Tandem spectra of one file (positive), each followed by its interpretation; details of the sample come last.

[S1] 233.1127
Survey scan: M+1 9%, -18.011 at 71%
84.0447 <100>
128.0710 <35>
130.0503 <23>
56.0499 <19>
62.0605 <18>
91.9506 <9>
C9H17N2O5+; most likely C9H16N2O5 as [M+H]+. No structure assigned. Likely class: Carboxylic acids and derivatives. Estimated probability 0.98. Retention time: 5.7 min. Collision energy 53.
Possible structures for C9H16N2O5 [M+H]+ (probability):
  2-acetamido-5-(2-hydroxyethylamino)-5-oxopentanoic acid, CC(=O)NC(CCC(=O)NCCO)C(=O)O (in silico) (16%)
  not listed (84%)
Peak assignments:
  56.0499: C3H6N+ loss of C6H11NO5
  62.0605: C2H8NO+ loss of C7H9NO4
  84.0447: C4H6NO+ loss of C5H11NO4
  128.0710: C6H10NO2+ loss of C3H7NO3
  130.0503: C5H8NO3+ loss of C4H9NO2

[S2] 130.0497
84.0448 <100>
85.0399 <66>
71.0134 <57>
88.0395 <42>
Ion formula C5H8NO3+; adduct and structure open. Possibly formed in the source. Estimated probability 1.00. Retention time: 5.0 min. Collision energy 53.
Peak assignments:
  71.0134: C3H3O2+ loss of C2H5NO
  84.0448: C4H6NO+ loss of CH2O2
  88.0395: C3H6NO2+ loss of C2H2O

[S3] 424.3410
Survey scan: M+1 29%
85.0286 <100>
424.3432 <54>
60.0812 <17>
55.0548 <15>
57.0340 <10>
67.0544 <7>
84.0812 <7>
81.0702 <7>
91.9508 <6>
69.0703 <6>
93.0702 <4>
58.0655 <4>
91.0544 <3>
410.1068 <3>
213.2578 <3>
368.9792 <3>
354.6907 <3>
Ion formula C25H46NO4+; adduct and structure open. Likely class: Fatty Acyls. Estimated probability 1.00. Retention time: 5.7 min. Collision energy 53.
Peak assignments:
  55.0548: C4H7+
  57.0340: C3H5O+
  60.0812: C3H10N+
  67.0544: C5H7+
  69.0703: C5H9+
  81.0702: C6H9+
  84.0812: C5H10N+
  85.0286: C4H5O2+
  93.0702: C7H9+
  424.3432: C25H46NO4+ (precursor)

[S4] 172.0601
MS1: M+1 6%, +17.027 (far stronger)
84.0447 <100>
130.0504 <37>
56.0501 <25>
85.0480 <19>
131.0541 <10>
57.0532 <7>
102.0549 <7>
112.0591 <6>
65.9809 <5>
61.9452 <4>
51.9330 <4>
Ion formula C7H10NO4+; adduct and structure open. Estimated probability 0.99. Retention time: 5.2 min. Collision energy 53.
Possible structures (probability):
  1-acetyl-5-oxopyrrolidine-2-carboxylic acid, CC(=O)N1C(=O)CCC1C(=O)O as [M+H]+ (12%)
  N-acetyl-dl-glutamic acid, CC(=O)NC(CCC(=O)O)C(=O)O as [M+H-H2O]+ (3%)
  not listed (85%)
Peak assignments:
  56.0501: C3H6N+ loss of C4H4O4
  84.0447: C4H6NO+ loss of C3H4O3
  102.0549: C4H8NO2+ loss of C3H2O2
  130.0504: C5H8NO3+ loss of C2H2O

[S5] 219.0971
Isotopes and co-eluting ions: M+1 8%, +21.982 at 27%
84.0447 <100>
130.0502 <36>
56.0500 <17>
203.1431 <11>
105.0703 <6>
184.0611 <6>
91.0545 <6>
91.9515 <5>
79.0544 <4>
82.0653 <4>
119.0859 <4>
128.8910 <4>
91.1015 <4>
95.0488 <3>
C8H15N2O5+; most likely C8H14N2O5 as [M+H]+. No structure assigned. Likely class: Carboxylic acids and derivatives. Estimated probability 0.99. Retention time: 6.0 min. Collision energy 53.
Possible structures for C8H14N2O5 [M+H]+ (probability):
  Alanine glutamate, CC(N)C(=O)NC(CCC(=O)O)C(=O)O (30%)
  CC(NC(=O)CCC(N)C(=O)O)C(=O)O (13%)
  N-lactoylglutamine, CC(O)C(=O)NC(CCC(N)=O)C(=O)O (6%)
  not listed (51%)
Peak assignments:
  56.0500: C3H6N+ loss of C5H9NO5
  79.0544: C6H7+ loss of C2H8N2O5
  82.0653: C5H8N+ loss of C3H7NO5
  84.0447: C4H6NO+ loss of C4H9NO4
  91.0545: C7H7+ loss of CH8N2O5
  130.0502: C5H8NO3+ loss of C3H7NO2
  184.0611: C8H10NO4+ loss of H2O + NH3

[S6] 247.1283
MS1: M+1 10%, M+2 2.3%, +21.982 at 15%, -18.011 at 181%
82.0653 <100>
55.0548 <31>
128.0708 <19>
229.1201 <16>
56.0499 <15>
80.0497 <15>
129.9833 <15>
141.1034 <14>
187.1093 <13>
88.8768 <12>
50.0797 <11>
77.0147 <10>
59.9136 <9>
C10H19N2O5+; most likely C10H18N2O5 as [M+H]+. No structure assigned. Estimated probability 0.96. Retention time: 5.5 min. Collision energy 53.
Peak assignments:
  55.0548: C4H7+ loss of C6H12N2O5
  56.0499: C3H6N+ loss of C7H13NO5
  77.0147: C4HN2+ loss of C6H18O5
  80.0497: C5H6N+ loss of C5H13NO5
  82.0653: C5H8N+ loss of C5H11NO5
  128.0708: C6H10NO2+ loss of C4H9NO3
  141.1034: C7H13N2O+ loss of C3H6O4
  187.1093: C8H15N2O3+ loss of C2H4O2

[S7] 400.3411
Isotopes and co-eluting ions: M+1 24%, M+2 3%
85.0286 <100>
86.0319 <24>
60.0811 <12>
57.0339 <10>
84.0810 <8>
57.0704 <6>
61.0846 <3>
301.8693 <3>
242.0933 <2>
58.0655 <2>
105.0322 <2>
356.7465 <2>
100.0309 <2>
Ion formula C23H46NO4+; adduct and structure open. Likely class: Fatty Acyls. Estimated probability 1.00. Retention time: 5.8 min. Collision energy 53.
Peak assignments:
  57.0339: C3H5O+
  57.0704: C4H9+
  60.0811: C3H10N+
  84.0810: C5H10N+
  85.0286: C4H5O2+

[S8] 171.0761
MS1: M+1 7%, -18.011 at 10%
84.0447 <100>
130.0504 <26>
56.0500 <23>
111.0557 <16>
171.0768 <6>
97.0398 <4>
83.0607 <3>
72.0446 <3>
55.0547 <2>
Ion formula C7H11N2O3+; adduct and structure open. Likely class: Carboxylic acids and derivatives. Estimated probability 1.00. Retention time: 5.2 min. Collision energy 53.
Possible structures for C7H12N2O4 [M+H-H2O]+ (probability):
  Aceglutamide, CC(=O)NC(CCC(N)=O)C(=O)O (30%)
  not listed (70%)
Peak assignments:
  56.0500: C3H6N+ loss of C4H5NO3
  84.0447: C4H6NO+ loss of C3H5NO2
  111.0557: C5H7N2O+ loss of C2H4O2
  130.0504: C5H8NO3+ loss of C2H3N
  171.0768: C7H11N2O3+ (precursor)

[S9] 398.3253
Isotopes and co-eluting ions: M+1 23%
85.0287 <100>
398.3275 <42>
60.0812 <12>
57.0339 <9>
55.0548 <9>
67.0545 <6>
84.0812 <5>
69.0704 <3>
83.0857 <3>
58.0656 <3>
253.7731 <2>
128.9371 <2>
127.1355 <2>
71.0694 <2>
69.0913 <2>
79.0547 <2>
Ion formula C23H44NO4+; adduct and structure open. Likely class: Fatty Acyls. Estimated probability 1.00. Retention time: 5.8 min. Collision energy 53.
Peak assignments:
  55.0548: C4H7+
  57.0339: C3H5O+
  60.0812: C3H10N+
  67.0545: C5H7+
  84.0812: C5H10N+
  85.0287: C4H5O2+
  398.3275: C23H44NO4+ (precursor)

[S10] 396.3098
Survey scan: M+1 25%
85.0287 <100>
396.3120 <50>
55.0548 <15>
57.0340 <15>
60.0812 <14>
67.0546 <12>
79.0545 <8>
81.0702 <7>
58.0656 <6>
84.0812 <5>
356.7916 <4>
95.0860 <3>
Ion formula C23H42NO4+; adduct and structure open. Estimated probability 1.00. Retention time: 5.9 min. Collision energy 53.
Peak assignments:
  55.0548: C4H7+
  57.0340: C3H5O+
  58.0656: C3H8N+
  60.0812: C3H10N+
  67.0546: C5H7+
  79.0545: C6H7+
  81.0702: C6H9+
  84.0812: C5H10N+
  85.0287: C4H5O2+
  396.3120: C23H42NO4+ (precursor)

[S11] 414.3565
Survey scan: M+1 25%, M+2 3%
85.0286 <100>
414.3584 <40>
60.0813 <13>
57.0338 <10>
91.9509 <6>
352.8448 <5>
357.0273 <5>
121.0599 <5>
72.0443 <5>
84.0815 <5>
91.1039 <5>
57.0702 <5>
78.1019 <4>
Ion formula C24H48NO4+; adduct and structure open. Likely class: Fatty Acyls. Estimated probability 1.00. Retention time: 5.9 min. Collision energy 53.
Peak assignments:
  57.0338: C3H5O+
  57.0702: C4H9+
  60.0813: C3H10N+
  72.0443: C3H6NO+
  84.0815: C5H10N+
  85.0286: C4H5O2+
  414.3584: C24H48NO4+ (precursor)

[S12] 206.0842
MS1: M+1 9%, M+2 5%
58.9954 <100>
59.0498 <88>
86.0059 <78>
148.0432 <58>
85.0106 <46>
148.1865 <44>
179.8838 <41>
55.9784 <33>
Ion formula probably C8H16NO3S+. Estimated probability 0.87. Retention time: 5.3 min. Collision energy 53.
Peak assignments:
  58.9954: C2H3S+ loss of C6H13NO3
  59.0498: C3H7O+ loss of C5H9NO2S
  85.0106: C4H5S+ loss of C4H11NO3
  86.0059: C3H4NS+ loss of C5H12O3
  148.0432: C5H10NO2S+ loss of C3H6O

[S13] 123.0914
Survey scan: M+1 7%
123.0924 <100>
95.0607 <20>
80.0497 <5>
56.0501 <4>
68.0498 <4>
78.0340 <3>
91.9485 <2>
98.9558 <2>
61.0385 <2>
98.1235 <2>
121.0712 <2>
C7H11N2+; most likely C7H10N2 as [M+H]+. No structure assigned. Estimated probability 0.95. Retention time: 5.7 min. Collision energy 53.
Peak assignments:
  56.0501: C3H6N+ loss of C4H5N
  68.0498: C4H6N+ loss of C3H5N
  78.0340: C5H4N+ loss of C2H7N
  80.0497: C5H6N+ loss of C2H5N
  95.0607: C5H7N2+ loss of C2H4
  123.0924: C7H11N2+ (precursor)

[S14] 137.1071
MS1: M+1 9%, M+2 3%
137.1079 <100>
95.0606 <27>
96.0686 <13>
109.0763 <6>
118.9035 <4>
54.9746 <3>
Ion formula C8H13N2+; adduct and structure open. Estimated probability 0.98. Retention time: 5.2 min. Collision energy 53.
Possible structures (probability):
  2-Methyl-3-propylpyrazine, CCCc1nccnc1C as [M+H]+ (14%)
  3-methyl-1-propan-2-ylpyrazin-1-ium, Cc1c[n+](C(C)C)ccn1 as [M]+ (6%)
  2-(cyclopropylmethyl)-1-methylimidazole, Cn1ccnc1CC1CC1 as [M+H]+ (4%)
  not listed (76%)
Peak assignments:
  95.0606: C5H7N2+ loss of C3H6
  109.0763: C6H9N2+ loss of C2H4
  137.1079: C8H13N2+ (precursor)

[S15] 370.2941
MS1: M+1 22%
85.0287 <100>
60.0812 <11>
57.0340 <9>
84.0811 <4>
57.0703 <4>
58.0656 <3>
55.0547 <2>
Ion formula C21H40NO4+; adduct and structure open. Likely class: Fatty Acyls. Estimated probability 1.00. Retention time: 6.0 min. Collision energy 53.
Peak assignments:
  57.0340: C3H5O+
  57.0703: C4H9+
  60.0812: C3H10N+
  84.0811: C5H10N+
  85.0287: C4H5O2+

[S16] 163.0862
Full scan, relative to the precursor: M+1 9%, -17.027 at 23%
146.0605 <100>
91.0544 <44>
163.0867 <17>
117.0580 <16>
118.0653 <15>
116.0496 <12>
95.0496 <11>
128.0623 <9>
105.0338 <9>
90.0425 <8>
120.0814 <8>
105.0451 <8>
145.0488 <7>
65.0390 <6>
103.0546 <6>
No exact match. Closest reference: 2,2-Dimethyl-1,2,3-trihydroquinazolin-4-one, CC1(C)NC(=O)c2ccccc2N1 ([M+H]+ 177.1022), shifted by -14.0157 (-CH2). 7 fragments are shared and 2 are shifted. Formula C9H10N2O, [M+H]+. The formula is firmer than the structure. Retention time: 5.8 min. Collision energy 53.
Peak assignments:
  65.0390: C5H5+ loss of C4H6N2O
  91.0544: C7H7+ loss of C2H4N2O
  95.0496: C6H7O+ loss of C3H4N2
  103.0546: C8H7+ loss of CH4N2O
  105.0451: C6H5N2+ loss of C3H6O
  116.0496: C8H6N+ loss of CH5NO
  117.0580: C8H7N+•
  118.0653: C8H8N+ loss of CH3NO
  146.0605: C9H8NO+ loss of NH3
  163.0867: C9H11N2O+ (precursor)

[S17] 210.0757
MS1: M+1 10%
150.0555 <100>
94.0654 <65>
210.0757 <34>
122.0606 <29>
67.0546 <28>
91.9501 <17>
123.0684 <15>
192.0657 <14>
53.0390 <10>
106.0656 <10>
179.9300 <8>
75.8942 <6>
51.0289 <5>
C10H12NO4+; most likely C10H11NO4 as [M+H]+. No structure assigned. Likely class: Pyridines and derivatives. Estimated probability 0.88. Retention time: 5.6 min. Collision energy 53.
Possible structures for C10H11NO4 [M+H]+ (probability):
  (4-formyl-5-hydroxy-6-methyl-3-pyridinyl)methyl acetate, CC(=O)OCc1cnc(C)c(O)c1C=O (in silico) (17%)
  3-(4-formyl-5-hydroxy-6-methyl-3-pyridinyl)propanoic acid, Cc1ncc(CCC(=O)O)c(C=O)c1O (5%)
  not listed (78%)
Peak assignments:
  53.0390: C4H5+ loss of C6H7NO4
  67.0546: C5H7+ loss of C5H5NO4
  94.0654: C6H8N+ loss of C4H4O4
  106.0656: C7H8N+ loss of C3H4O4
  122.0606: C7H8NO+ loss of C3H4O3
  123.0684: C7H9NO+•
  150.0555: C8H8NO2+ loss of C2H4O2
  192.0657: C10H10NO3+ loss of H2O
  210.0757: C10H12NO4+ (precursor)

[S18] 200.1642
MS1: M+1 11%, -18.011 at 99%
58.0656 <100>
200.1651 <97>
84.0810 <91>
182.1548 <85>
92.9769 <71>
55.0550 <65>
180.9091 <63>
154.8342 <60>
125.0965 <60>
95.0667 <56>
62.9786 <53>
Ion formula C11H22NO2+; adduct and structure open. Estimated probability 0.90. Retention time: 5.6 min. Collision energy 53.
Peak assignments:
  55.0550: C4H7+ loss of C7H15NO2
  58.0656: C3H8N+ loss of C8H14O2
  84.0810: C5H10N+ loss of C6H12O2
  125.0965: C8H13O+ loss of C3H9NO
  182.1548: C11H20NO+ loss of H2O
  200.1651: C11H22NO2+ (precursor)

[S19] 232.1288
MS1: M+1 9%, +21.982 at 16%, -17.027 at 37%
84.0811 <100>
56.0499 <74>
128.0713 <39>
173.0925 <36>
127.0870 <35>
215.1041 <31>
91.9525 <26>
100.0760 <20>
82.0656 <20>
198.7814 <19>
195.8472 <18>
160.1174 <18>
C9H18N3O4+; most likely C9H17N3O4 as [M+H]+. No structure assigned. Estimated probability 0.86. Retention time: 5.4 min. Collision energy 53.
Possible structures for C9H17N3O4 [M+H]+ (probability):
  N-acetylhomocitrulline, CC(=O)NC(CCCCNC(N)=O)C(=O)O (48%)
  not listed (52%)
Peak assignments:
  56.0499: C3H6N+ loss of C6H12N2O4
  82.0656: C5H8N+ loss of C4H10N2O4
  84.0811: C5H10N+ loss of C4H8N2O4
  100.0760: C5H10NO+ loss of C4H8N2O3
  127.0870: C6H11N2O+ loss of C3H7NO3
  128.0713: C6H10NO2+ loss of C3H8N2O2
  173.0925: C7H13N2O3+ loss of C2H5NO
  215.1041: C9H15N2O4+ loss of NH3

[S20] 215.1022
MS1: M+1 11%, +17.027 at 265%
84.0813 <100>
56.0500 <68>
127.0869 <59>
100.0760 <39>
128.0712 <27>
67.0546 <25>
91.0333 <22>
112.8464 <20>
Ion formula C9H15N2O4+; adduct and structure open. Likely class: Carboxylic acids and derivatives. Estimated probability 1.00. Retention time: 5.4 min. Collision energy 53.
Peak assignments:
  56.0500: C3H6N+ loss of C6H9NO4
  67.0546: C5H7+ loss of C4H8N2O4
  84.0813: C5H10N+ loss of C4H5NO4
  100.0760: C5H10NO+ loss of C4H5NO3
  127.0869: C6H11N2O+ loss of C3H4O3
  128.0712: C6H10NO2+ loss of C3H5NO2

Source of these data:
Source: Rattus norvegicus
Mass spectrometer: Thermo Q Exactive Orbitrap
Sample metadata: health: control (group housed); treatment: fluoxetine; dose: 15 mg/kg/day; material: serum; time: 3 weeks treatment; chromatography: HILIC; SeQuant ZIC-HILIC (150 x 2.1mm,5um)
Study: Potential serum metabolite markers and predictive features of depressive-like behavior and effective fluoxetine treatment in chronically socially isolated rats
